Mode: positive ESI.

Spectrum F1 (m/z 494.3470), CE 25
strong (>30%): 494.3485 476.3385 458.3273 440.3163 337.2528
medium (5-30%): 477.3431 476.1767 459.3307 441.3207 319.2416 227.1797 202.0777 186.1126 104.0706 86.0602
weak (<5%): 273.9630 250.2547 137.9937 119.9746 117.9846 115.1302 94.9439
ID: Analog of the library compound (CC(CCC(=O)OC1CCNCC1)C1CCC2C3C(O)CC4CC(O)CCC4(C)C3CC(O)C12C); mass difference +1.9793, +O -CH2. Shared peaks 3, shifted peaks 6. That gives C28H47NO6 ([M+H]+). The scaffold is a hypothesis. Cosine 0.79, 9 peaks. It comes off at 989 s.
Peak formulas, by exact mass: 86.0602 C4H8NO+ | 104.0706 C4H10NO2+ | 186.1126 C9H16NO3+ | 227.1797 C17H23+ | 440.3163 C28H42NO3+ (loss of 3 H2O) | 458.3273 C28H44NO4+ (loss of 2 H2O) | 476.3385 C28H46NO5+ (loss of H2O) | 494.3485 C28H48NO6+ (precursor)

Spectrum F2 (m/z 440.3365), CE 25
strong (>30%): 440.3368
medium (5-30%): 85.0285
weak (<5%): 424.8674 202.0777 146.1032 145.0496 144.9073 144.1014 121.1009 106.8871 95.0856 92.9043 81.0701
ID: Lipid: CAR 18:2;O (C25H45NO5, [M+H]+). It comes off at 998 s.
Peak formulas, by exact mass: 81.0701 C6H9+ | 85.0285 C4H5O2+ | 95.0856 C7H11+ | 121.1009 C9H13+ | 144.1014 C7H14NO2+ | 145.0496 C6H9O4+ | 440.3368 C25H46NO5+ (precursor)

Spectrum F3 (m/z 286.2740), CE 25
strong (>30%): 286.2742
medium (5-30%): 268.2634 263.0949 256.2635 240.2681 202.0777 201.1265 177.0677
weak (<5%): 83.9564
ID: Ion formula C17H36NO2+; adduct and structure open. It comes off at 997 s.
Peak formulas, by exact mass: 240.2681 C16H34N+ (loss of CH2O2) | 256.2635 C16H34NO+ (loss of CH2O) | 268.2634 C17H34NO+ (loss of H2O) | 286.2742 C17H36NO2+ (precursor)

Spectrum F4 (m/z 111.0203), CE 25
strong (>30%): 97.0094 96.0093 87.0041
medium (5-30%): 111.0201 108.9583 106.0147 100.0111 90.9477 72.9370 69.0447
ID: Unknown. It comes off at 987 s.

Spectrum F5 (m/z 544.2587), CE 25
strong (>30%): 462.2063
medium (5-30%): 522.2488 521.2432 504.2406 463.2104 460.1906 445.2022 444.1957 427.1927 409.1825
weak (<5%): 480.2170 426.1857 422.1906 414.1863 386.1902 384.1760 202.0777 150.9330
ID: No confident match or formula. It comes off at 991 s.

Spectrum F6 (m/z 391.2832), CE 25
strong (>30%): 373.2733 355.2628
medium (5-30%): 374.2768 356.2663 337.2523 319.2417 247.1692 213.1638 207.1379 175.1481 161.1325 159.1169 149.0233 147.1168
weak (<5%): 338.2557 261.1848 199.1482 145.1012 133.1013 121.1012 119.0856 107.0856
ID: Ion formula C24H39O4+; adduct and structure open. Likely class: Steroids and steroid derivatives. It comes off at 992 s.
Peak formulas, by exact mass: 121.1012 C9H13+ | 133.1013 C10H13+ | 147.1168 C11H15+ | 149.0233 C8H5O3+ | 159.1169 C12H15+ | 161.1325 C12H17+ | 175.1481 C13H19+ | 207.1379 C13H19O2+ | 213.1638 C16H21+ | 247.1692 C16H23O2+ | 319.2417 C24H31+ (loss of H8O4) | 337.2523 C24H33O+ (loss of 3 H2O) | 355.2628 C24H35O2+ (loss of 2 H2O) | 373.2733 C24H37O3+ (loss of H2O)

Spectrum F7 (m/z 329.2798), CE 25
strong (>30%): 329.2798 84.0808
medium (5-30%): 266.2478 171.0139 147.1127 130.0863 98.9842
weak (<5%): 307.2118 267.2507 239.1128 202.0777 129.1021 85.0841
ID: Putatively Lauroyl Lysine (C18H36N2O3, [M+H]+): CCCCCCCCCCCC(=O)NCCCCC(N)C(=O)O Chain, branch and double-bond positions are not determined. Compound class: Organic acids and derivatives > Carboxylic acids and derivatives. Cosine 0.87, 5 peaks. It comes off at 991 s.
Peak formulas, by exact mass: 84.0808 C5H10N+ | 129.1021 C6H13N2O+ | 130.0863 C6H12NO2+ | 147.1127 C6H15N2O2+ | 266.2478 C17H32NO+ (loss of CH5NO2) | 329.2798 C18H37N2O3+ (precursor)

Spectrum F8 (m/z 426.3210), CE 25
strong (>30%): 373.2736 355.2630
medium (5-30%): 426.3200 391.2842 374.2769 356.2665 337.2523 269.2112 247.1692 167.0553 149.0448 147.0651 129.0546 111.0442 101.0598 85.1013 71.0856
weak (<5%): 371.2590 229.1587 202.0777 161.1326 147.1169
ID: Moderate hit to cholic acid, CC(CCC(=O)O)C1CCC2C3C(O)CC4CC(O)CCC4(C)C3CC(O)C12C; C24H40O5 as [M+NH4]+. The formula is firmer than the structure. Belongs to Steroids and steroid derivatives. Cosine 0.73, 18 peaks. It comes off at 992 s.
Peak formulas, by exact mass: 101.0598 C5H9O2+ | 147.1169 C11H15+ | 161.1326 C12H17+ | 337.2523 C24H33O+ (loss of H11NO4) | 355.2630 C24H35O2+ (loss of H9NO3) | 373.2736 C24H37O3+ (loss of 2 H2O + NH3) | 391.2842 C24H39O4+ (loss of H2O + NH3) | 426.3200 C24H44NO5+ (precursor)

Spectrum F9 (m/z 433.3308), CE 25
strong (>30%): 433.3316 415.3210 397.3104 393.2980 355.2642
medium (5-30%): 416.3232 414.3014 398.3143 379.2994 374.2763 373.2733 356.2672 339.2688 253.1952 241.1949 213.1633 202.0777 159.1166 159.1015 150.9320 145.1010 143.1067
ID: Ion formula C27H45O4+; adduct and structure open. Likely class: Steroids and steroid derivatives. It comes off at 988 s.
Peak formulas, by exact mass: 143.1067 C8H15O2+ | 145.1010 C11H13+ | 159.1015 C8H15O3+ | 159.1166 C12H15+ | 213.1633 C16H21+ | 241.1949 C18H25+ | 339.2688 C24H35O+ (loss of C3H10O3) | 355.2642 C24H35O2+ (loss of C3H10O2) | 373.2733 C24H37O3+ (loss of C3H8O) | 379.2994 C27H39O+ (loss of 3 H2O) | 397.3104 C27H41O2+ (loss of 2 H2O) | 415.3210 C27H43O3+ (loss of H2O) | 433.3316 C27H45O4+ (precursor)

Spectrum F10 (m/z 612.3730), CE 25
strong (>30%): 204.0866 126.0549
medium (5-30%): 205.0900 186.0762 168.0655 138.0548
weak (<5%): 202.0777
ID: Ion formula C32H54NO10+; adduct and structure open. Likely class: Steroids and steroid derivatives. It comes off at 997 s.
Peak formulas, by exact mass: 126.0549 C6H8NO2+ | 138.0548 C7H8NO2+ | 168.0655 C8H10NO3+ | 186.0762 C8H12NO4+ | 204.0866 C8H14NO5+

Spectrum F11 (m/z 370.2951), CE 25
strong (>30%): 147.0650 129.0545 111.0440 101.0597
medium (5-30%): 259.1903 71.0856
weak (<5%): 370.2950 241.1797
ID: Ion formula C21H40NO4+; adduct and structure open. Likely class: Fatty Acyls. It comes off at 996 s.
Peak formulas, by exact mass: 71.0856 C5H11+ | 101.0597 C5H9O2+ | 111.0440 C6H7O2+ | 129.0545 C6H9O3+ | 147.0650 C6H11O4+ | 259.1903 C14H27O4+ | 370.2950 C21H40NO4+ (precursor)

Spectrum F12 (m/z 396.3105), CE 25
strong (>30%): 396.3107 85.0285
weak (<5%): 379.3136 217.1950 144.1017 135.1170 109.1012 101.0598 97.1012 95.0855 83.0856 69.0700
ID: acylcarnitine; CAR 16:2; C23H41NO4; [M+H]+. It comes off at 996 s.
Peak formulas, by exact mass: 69.0700 C5H9+ | 85.0285 C4H5O2+ | 97.1012 C7H13+ | 101.0598 C5H9O2+ | 144.1017 C7H14NO2+ | 217.1950 C16H25+ | 396.3107 C23H42NO4+ (precursor)

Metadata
Sample origin: Homo sapiens
MS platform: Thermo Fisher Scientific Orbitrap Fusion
Sample metadata: material: infant stool; extract: methanol; clinical group: maternal vitamin D deficient (25-D <20 ng/mL); vitamin d status: Low; chromatography: Reversed phase; Phenomenex Luna C18 (100 mm x 1 mm, 3-micron, 100 angstrom Pore); sample source: Infant Stool MS Ionization
Study: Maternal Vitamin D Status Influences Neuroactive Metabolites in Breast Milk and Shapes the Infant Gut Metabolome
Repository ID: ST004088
